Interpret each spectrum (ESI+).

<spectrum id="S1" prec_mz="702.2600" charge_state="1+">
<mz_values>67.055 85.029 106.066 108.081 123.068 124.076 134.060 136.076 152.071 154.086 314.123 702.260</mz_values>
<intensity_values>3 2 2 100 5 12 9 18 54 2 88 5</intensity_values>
<assignment>"" "" "" "" "" "" "" "" "C8H10NO2+" "" "C14H20NO7+" "C31H44NO17+ precursor"</assignment>
</spectrum>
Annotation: The ion is best explained as C31H44NO17+. CE 27.5.

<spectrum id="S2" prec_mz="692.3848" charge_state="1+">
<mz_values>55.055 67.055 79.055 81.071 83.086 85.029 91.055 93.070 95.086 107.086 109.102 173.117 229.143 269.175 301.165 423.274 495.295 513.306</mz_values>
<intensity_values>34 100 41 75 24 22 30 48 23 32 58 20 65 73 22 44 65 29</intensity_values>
<assignment>"C4H7+" "C5H7+" "C6H7+" "C6H9+" "C6H11+" "C4H5O2+" "C7H7+" "C7H9+" "C7H11+" "C8H11+" "C8H13+" "C9H17O3+" "C12H21O4+" "C15H25O4+" "C15H25O6+" "C24H39O6+" "C27H43O8+" "C27H45O9+"</assignment>
</spectrum>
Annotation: Ion C33H58NO14+, likely [M+NH4]+ of C33H54O14; structure open. (p = 0.95). CE 27.5.

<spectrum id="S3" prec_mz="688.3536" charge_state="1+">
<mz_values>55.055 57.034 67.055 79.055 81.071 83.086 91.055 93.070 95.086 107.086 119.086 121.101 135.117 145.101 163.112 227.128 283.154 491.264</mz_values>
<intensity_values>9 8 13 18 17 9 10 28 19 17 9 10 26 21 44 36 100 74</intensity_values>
<assignment>"C4H7+" "C3H5O+" "C5H7+" "C6H7+" "C6H9+" "C6H11+" "C7H7+" "C7H9+" "C7H11+" "C8H11+" "C9H11+" "C9H13+" "C10H15+" "C11H13+" "C11H15O+" "C12H19O4+" "C15H23O5+" "C27H39O8+"</assignment>
</spectrum>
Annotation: Ion C33H54NO14+, likely [M+NH4]+ of C33H50O14; structure open. (p = 0.94). CE 27.5.

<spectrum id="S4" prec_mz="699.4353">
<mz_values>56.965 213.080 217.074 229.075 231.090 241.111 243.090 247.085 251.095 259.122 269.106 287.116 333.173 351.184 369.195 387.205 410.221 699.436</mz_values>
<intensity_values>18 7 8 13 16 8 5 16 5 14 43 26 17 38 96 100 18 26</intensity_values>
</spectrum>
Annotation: Unknown. CE 27.5.

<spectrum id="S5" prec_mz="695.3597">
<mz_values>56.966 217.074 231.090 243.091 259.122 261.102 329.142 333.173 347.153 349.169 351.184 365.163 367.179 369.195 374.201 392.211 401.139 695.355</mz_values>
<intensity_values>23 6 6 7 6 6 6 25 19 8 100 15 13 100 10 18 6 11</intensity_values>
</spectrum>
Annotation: Unknown. CE 27.5.

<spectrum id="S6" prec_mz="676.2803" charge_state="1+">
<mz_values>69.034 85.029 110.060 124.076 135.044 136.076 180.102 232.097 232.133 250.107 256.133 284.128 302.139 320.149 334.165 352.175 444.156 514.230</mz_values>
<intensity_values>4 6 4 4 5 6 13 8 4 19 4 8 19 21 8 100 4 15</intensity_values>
<assignment>"C4H5O+" "C4H5O2+" "C6H8NO+" "" "C8H7O2+" "C8H10NO+" "C10H14NO2+" "C13H14NO3+" "" "C13H16NO4+" "" "C17H18NO3+" "C17H20NO4+" "C17H22NO5+" "C18H24NO5+" "C18H26NO6+" "" "C24H36NO11+"</assignment>
</spectrum>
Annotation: Ion C30H46NO16+, likely [M+H]+ of C30H45NO16; structure open. Class: Prenol lipids. (p = 0.94). CE 27.5.

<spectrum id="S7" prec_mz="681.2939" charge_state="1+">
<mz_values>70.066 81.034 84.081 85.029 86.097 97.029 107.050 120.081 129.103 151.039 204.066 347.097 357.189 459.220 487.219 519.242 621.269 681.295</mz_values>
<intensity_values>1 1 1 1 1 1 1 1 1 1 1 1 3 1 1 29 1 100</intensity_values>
<assignment>"" "" "" "" "" "" "" "" "" "" "" "" "C16H30NaO7+" "" "" "C22H40NaO12+" "" "C28H50NaO17+ precursor"</assignment>
</spectrum>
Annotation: Ion C28H50NaO17+, likely [M+Na]+ of C28H50O17; structure open. (p = 0.97). CE 27.5.

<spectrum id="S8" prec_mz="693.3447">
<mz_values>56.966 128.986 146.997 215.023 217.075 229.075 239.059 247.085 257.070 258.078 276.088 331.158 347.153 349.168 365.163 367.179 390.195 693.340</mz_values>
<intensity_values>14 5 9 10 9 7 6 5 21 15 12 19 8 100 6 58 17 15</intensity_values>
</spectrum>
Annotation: No annotation. CE 27.5.

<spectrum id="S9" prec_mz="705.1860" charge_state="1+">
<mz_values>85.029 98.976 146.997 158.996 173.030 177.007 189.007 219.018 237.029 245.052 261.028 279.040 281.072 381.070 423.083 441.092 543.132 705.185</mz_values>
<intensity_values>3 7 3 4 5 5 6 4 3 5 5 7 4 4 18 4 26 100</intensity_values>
<assignment>"C4H5O2+" "" "C2H5FKN2O2+" "" "" "" "" "" "" "" "C10H10KN2O4+" "" "" "" "" "" "" "C31H36F2KN2O12+ precursor"</assignment>
</spectrum>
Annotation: C31H36F2KN2O12+ fits the precursor and fragments; [M+K]+ of C31H36F2N2O12. Structure not assigned. CE 27.5.

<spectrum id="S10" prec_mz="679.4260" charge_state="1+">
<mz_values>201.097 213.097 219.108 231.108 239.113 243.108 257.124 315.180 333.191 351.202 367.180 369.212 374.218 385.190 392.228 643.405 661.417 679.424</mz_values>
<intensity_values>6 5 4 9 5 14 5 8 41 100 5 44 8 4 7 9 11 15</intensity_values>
<assignment>"" "" "" "" "C8H14F3N4O+" "" "" "C15H22F3N4+" "C15H24F3N4O+" "C15H26F3N4O2+" "C18H20FN8+" "C15H28F3N4O3+" "C17H27F3N5O+" "" "C17H29F3N5O2+" "C34H50F3N8O+ (loss of 2 H2O)" "C34H52F3N8O2+ (loss of H2O)" "C34H54F3N8O3+ precursor"</assignment>
</spectrum>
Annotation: Ion C34H54F3N8O3+; neutral C34H53F3N8O3, RDBE 11; structure open. CE 27.5.

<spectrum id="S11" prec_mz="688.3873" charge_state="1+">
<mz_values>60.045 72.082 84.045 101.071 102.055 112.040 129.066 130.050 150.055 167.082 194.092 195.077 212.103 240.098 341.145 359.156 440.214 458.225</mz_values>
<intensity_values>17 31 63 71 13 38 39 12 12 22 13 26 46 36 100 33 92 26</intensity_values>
<assignment>"C2H6NO+" "C4H10N+" "C4H6NO+" "C4H9N2O+" "C4H8NO2+" "C5H6NO2+" "C5H9N2O2+" "C5H8NO3+" "C8H8NO2+" "C8H11N2O2+" "C9H12N3O2+" "C9H11N2O3+" "C9H14N3O3+" "C10H14N3O4+" "C13H25O10+" "" "" "C19H32N5O8+"</assignment>
</spectrum>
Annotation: Ion C30H54N7O11+, likely [M+H]+ of C30H53N7O11; structure open. Class: Carboxylic acids and derivatives. (p = 0.94). CE 27.5.

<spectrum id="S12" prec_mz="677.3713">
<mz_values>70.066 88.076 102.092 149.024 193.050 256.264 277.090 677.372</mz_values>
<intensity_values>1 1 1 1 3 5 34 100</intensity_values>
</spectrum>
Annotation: No confident match or formula. CE 27.5.

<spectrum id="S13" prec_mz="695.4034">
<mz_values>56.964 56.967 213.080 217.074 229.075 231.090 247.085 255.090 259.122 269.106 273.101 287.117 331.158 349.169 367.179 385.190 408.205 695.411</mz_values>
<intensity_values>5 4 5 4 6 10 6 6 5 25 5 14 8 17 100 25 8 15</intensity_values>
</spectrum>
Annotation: Unknown. CE 27.5.

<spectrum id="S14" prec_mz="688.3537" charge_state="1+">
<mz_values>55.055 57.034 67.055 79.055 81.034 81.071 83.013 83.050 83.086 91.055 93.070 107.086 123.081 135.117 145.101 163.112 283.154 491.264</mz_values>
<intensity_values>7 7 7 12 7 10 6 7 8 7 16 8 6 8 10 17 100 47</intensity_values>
<assignment>"C4H7+" "C3H5O+" "C5H7+" "C6H7+" "C5H5O+" "C6H9+" "C4H3O2+" "C5H7O+" "C6H11+" "C7H7+" "C7H9+" "C8H11+" "C8H11O+" "C10H15+" "C11H13+" "C11H15O+" "C15H23O5+" "C27H39O8+"</assignment>
</spectrum>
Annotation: Ion C33H54NO14+, likely [M+NH4]+ of C33H50O14; structure open. (p = 0.94). CE 27.5.

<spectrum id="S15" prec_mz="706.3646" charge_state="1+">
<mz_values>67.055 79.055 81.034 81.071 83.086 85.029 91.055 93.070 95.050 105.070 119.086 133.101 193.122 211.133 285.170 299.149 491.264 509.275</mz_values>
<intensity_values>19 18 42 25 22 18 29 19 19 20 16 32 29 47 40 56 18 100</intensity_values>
<assignment>"C5H7+" "C6H7+" "C5H5O+" "C6H9+" "C6H11+" "C4H5O2+" "C7H7+" "C7H9+" "C6H7O+" "C8H9+" "C9H11+" "C10H13+" "C12H17O2+" "C12H19O3+" "C15H25O5+" "C15H23O6+" "" "C27H41O9+"</assignment>
</spectrum>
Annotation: Ion C33H56NO15+, likely [M+NH4]+ of C33H52O15; structure open. (p = 0.98). CE 27.5.

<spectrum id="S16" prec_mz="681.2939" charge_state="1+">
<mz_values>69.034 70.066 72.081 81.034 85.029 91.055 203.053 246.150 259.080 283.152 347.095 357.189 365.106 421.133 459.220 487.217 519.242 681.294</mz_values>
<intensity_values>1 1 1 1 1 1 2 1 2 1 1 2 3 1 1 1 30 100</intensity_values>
<assignment>"" "" "" "" "" "" "C6H12NaO6+" "" "C9H16NaO7+" "" "C12H20NaO10+" "C16H30NaO7+" "C12H22NaO11+" "C15H26NaO12+" "" "" "C22H40NaO12+" "C28H50NaO17+ precursor"</assignment>
</spectrum>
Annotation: Ion C28H50NaO17+, likely [M+Na]+ of C28H50O17; structure open. (p = 0.98). CE 27.5.

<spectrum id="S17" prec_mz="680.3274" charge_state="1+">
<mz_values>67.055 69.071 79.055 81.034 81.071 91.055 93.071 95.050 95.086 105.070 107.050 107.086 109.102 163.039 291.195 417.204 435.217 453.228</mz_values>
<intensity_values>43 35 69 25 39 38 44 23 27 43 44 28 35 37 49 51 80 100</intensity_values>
<assignment>"C5H7+" "C5H9+" "C6H7+" "C5H5O+" "C6H9+" "C7H7+" "C7H9+" "C6H7O+" "C7H11+" "C8H9+" "C7H7O+" "C8H11+" "C8H13+" "C9H7O3+" "C18H27O3+" "" "" "C27H33O6+"</assignment>
</spectrum>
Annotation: Ion C34H50NO13+, likely [M+NH4]+ of C34H46O13; structure open. (p = 0.91). CE 27.5.

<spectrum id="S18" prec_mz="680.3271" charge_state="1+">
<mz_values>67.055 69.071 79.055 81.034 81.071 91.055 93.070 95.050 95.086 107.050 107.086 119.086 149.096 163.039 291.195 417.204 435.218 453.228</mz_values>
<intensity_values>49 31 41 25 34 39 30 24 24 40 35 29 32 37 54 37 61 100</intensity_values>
<assignment>"C5H7+" "C5H9+" "C6H7+" "C5H5O+" "C6H9+" "C7H7+" "C7H9+" "C6H7O+" "C7H11+" "C7H7O+" "C8H11+" "C9H11+" "C10H13O+" "C9H7O3+" "C18H27O3+" "" "" "C27H33O6+"</assignment>
</spectrum>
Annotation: Ion C34H50NO13+, likely [M+NH4]+ of C34H46O13; structure open. (p = 0.91). CE 27.5.

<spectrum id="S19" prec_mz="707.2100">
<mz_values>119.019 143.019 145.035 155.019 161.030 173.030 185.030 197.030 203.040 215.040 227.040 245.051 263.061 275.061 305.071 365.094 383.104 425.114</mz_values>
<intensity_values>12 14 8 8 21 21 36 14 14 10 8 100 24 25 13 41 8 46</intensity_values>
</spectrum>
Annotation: Unassigned. CE 27.5.

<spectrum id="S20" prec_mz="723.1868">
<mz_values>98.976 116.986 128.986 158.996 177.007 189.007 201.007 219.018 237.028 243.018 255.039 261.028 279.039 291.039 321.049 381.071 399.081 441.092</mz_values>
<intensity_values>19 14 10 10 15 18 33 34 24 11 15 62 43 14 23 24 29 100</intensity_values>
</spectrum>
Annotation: Unassigned. CE 27.5.

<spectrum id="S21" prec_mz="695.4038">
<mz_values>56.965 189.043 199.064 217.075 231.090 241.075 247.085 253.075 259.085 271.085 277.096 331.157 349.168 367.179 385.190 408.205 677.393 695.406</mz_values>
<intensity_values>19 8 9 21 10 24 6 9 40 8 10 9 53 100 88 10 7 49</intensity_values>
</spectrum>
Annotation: Not annotated. CE 27.5.

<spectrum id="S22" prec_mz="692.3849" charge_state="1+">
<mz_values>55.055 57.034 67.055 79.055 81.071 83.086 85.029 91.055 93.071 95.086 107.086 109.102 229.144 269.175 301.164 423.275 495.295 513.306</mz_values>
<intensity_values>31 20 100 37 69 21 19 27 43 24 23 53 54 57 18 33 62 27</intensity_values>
<assignment>"C4H7+" "C3H5O+" "C5H7+" "C6H7+" "C6H9+" "C6H11+" "C4H5O2+" "C7H7+" "C7H9+" "C7H11+" "C8H11+" "C8H13+" "C12H21O4+" "C15H25O4+" "C15H25O6+" "C24H39O6+" "C27H43O8+" "C27H45O9+"</assignment>
</spectrum>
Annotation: Ion C33H58NO14+, likely [M+NH4]+ of C33H54O14; structure open. (p = 0.95). CE 27.5.

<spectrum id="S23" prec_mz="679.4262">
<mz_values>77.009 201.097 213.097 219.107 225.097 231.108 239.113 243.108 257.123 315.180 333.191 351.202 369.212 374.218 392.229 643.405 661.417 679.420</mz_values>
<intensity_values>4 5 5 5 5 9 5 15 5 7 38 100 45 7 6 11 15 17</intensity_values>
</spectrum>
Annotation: No annotation. CE 27.5.

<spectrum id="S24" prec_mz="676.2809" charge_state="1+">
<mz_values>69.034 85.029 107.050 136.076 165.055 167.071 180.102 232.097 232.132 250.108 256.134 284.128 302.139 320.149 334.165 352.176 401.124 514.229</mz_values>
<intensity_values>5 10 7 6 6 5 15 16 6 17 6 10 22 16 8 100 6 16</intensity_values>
<assignment>"C4H5O+" "C4H5O2+" "C7H7O+" "C8H10NO+" "C9H9O3+" "C9H11O3+" "C10H14NO2+" "C13H14NO3+" "" "C13H16NO4+" "C16H18NO2+" "C17H18NO3+" "C17H20NO4+" "C17H22NO5+" "C18H24NO5+" "C18H26NO6+" "" "C24H36NO11+"</assignment>
</spectrum>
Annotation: Ion formula C30H46NO16+; adduct and structure open. Class: Prenol lipids. (p = 0.97). CE 27.5.

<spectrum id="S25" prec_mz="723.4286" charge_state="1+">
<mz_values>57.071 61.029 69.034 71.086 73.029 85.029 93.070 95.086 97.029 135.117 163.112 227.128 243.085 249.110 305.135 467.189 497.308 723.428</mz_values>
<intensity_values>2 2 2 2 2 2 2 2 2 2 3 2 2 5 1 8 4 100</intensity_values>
<assignment>"C4H9+" "C2H5O2+" "C4H5O+" "C5H11+" "C3H5O2+" "C4H5O2+" "C7H9+" "C7H11+" "C5H5O2+" "C10H15+" "C11H15O+" "C12H19O4+" "C9H16NaO6+" "C12H18NaO4+" "" "C21H32NaO10+" "" "C37H64NaO12+ precursor"</assignment>
</spectrum>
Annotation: Ion C37H64NaO12+, likely [M+Na]+ of C37H64O12; structure open. (p = 0.95). CE 27.5.

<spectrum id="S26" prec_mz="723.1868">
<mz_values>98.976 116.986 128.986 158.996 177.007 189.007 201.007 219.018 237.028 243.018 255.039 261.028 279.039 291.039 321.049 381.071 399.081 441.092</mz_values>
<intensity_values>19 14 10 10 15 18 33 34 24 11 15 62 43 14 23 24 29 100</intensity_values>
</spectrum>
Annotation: No annotation. CE 27.5.

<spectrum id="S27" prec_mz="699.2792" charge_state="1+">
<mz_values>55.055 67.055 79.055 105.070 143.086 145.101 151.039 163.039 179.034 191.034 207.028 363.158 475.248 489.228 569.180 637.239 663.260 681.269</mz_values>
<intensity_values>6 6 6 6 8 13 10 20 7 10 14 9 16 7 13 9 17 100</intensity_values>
<assignment>"C4H7+" "C5H7+" "" "" "C11H11+" "C11H13+" "C8H7O3+" "C9H7O3+" "C9H7O4+" "" "" "C16H20FN6O3+" "" "" "C26H26FN6O8+" "" "C33H36FN6O8+ (loss of 2 H2O)" "C33H38FN6O9+ (loss of H2O)"</assignment>
</spectrum>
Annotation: Formula only (level 4): C33H39FN6O10, [M+H]+. CE 27.5.

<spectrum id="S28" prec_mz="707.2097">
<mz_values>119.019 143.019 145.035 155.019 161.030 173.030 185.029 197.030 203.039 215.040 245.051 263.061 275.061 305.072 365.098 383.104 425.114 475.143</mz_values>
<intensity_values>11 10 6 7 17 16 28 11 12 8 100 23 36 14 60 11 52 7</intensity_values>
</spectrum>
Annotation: No confident match or formula. CE 27.5.

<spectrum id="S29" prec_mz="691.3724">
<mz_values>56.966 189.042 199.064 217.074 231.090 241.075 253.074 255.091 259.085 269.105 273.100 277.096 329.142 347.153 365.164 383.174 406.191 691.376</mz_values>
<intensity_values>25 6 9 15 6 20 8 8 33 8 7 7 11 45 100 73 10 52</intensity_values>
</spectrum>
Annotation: No confident match or formula. CE 27.5.

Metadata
Source given for the study: Hydrangea macrophylla
Mass spectrometer: Q Exactive
Data set: Reference metabolome of Hydrangea macrophylla, several tissues, redundant spectra removed
